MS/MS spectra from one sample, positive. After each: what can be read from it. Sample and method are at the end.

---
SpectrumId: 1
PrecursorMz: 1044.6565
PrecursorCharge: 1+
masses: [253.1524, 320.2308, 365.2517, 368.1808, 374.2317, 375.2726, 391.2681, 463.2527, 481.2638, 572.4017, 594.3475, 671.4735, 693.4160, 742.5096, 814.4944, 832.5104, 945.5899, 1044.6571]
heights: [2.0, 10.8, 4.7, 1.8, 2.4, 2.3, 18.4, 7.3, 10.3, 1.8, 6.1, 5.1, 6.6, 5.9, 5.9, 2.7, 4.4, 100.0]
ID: Ion C52H91N7NaO13+, likely [M+Na]+ of C52H91N7O13; structure open. Class: Peptidomimetics. Estimated probability 0.99. Elutes at 5.8 min.
Chance of each structure for C52H91N7O13 [M+Na]+: CC(C)CCCCCCCCCC1CC(=O)NC(CCC(=O)O)C(=O)NC(CC(C)C)C(=O)NC(CC(C)C)C(=O)NC(C(C)C)C(=O)NC(CC(=O)O)C(=O)NC(CC(C)C)C(=O)NC(C(C)C)C(=O)O1 30%; CCC(C)CCCCCCCCC1CC(=O)NC(CCC(=O)O)C(=O)NC(CC(C)C)C(=O)NC(CC(C)C)C(=O)NC(C(C)C)C(=O)NC(CC(=O)O)C(=O)NC(CC(C)C)C(=O)NC(C(C)C)C(=O)O1 11%; none of these 59%

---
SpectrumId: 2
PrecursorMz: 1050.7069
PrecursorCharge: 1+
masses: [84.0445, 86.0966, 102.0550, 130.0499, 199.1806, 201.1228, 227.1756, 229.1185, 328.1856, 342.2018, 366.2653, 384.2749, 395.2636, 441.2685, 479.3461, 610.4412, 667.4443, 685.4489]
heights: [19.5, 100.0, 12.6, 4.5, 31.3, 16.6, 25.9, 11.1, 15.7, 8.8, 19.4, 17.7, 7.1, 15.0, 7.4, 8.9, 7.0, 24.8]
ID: Ion C54H96N7O13+, likely [M+H]+ of C54H95N7O13; structure open. Class: Peptidomimetics. Estimated probability 0.94. Elutes at 5.8 min.
Chance of each structure for C54H95N7O13 [M+H]+: Surfactin D, CC(C)CCCCCCCCCCC1CC(=O)NC(CCC(=O)O)C(=O)NC(CC(C)C)C(=O)NC(CC(C)C)C(=O)NC(C(C)C)C(=O)NC(CC(=O)O)C(=O)NC(CC(C)C)C(=O)NC(CC(C)C)C(=O)O1 15%; CCCCCCCCCCCCCC1CC(=O)NC(CCC(=O)O)C(=O)NC(CC(C)C)C(=O)NC(CC(C)C)C(=O)NC(C(C)C)C(=O)NC(CC(=O)O)C(=O)NC(CC(C)C)C(=O)NC(CC(C)C)C(=O)O1 (in silico) 14%; CCC(C)C1NC(=O)C(CC(C)C)NC(=O)C(CC(=O)O)NC(=O)C(C(C)C)NC(=O)C(CC(C)C)NC(=O)C(CC(C)C)NC(=O)C(CCC(=O)O)NC(=O)CC(CCCCCCCCCCC(C)C)OC1=O (in silico) 4%; none of these 67%

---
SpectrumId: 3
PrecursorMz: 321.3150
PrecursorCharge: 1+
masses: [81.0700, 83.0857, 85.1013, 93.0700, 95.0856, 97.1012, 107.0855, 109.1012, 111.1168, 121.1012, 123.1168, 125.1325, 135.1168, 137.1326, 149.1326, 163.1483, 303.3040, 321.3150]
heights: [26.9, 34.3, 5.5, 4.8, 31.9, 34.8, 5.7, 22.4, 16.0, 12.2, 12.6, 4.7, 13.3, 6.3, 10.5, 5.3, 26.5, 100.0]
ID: Composition C22H41O+; not identified further. Estimated probability 1.00. Elutes at 6.2 min.

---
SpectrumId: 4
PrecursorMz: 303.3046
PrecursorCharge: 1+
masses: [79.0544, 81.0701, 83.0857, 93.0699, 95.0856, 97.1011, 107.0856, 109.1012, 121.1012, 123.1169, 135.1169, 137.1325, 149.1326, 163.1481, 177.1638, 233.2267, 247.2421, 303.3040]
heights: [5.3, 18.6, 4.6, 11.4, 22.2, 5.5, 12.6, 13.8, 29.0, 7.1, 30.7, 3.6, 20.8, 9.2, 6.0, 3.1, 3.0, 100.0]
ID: Composition C22H39+; not identified further. Possibly formed in the source. Estimated probability 1.00. Possibly an in-source product of scan 3. Elutes at 6.2 min.

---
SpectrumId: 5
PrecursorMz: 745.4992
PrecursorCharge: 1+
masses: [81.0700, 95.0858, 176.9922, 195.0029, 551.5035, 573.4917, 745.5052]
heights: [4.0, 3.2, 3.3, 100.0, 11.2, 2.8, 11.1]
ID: Ion C38H75NaO10P+, likely [M+Na]+ of C38H75O10P; structure open. Estimated probability 0.99. Elutes at 6.4 min.

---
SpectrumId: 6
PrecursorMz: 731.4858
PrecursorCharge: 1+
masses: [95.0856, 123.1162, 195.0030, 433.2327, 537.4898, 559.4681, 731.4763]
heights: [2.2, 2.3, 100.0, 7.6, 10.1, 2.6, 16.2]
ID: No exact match. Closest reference: PG 32:0 ([M+Na]+ 745.4990), shifted by -14.0157 (-CH2). So [M+Na]+ of C37H73O10P. Likely change: one CH2 fewer (demethylated form or lower homolog). The formula is firmer than the structure. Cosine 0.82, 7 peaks. Elutes at 7.4 min.

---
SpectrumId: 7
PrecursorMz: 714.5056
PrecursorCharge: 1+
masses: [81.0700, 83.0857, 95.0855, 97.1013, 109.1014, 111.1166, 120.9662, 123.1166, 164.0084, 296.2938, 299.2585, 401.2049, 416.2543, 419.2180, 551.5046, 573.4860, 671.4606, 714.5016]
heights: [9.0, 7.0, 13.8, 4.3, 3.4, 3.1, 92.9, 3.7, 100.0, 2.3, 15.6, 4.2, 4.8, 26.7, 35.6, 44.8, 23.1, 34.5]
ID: Ion C37H74NNaO8P+, likely [M+Na]+ of C37H74NO8P; structure open. Estimated probability 0.97. Elutes at 7.7 min.

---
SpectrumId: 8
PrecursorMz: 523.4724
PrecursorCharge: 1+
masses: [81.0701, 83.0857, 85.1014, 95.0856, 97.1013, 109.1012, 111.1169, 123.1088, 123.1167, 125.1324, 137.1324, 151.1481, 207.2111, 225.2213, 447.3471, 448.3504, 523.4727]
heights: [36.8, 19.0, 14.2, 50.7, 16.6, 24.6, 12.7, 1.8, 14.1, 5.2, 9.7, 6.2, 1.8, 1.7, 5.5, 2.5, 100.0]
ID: Ion formula probably C33H63O4+. Estimated probability 0.66. Elutes at 7.7 min.

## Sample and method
Species: Bacillus subtilis
MS platform: Q-Exactive
Data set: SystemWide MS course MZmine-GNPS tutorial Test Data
Keywords: Metabolomics, MZmine, GNPS, test data
MassIVE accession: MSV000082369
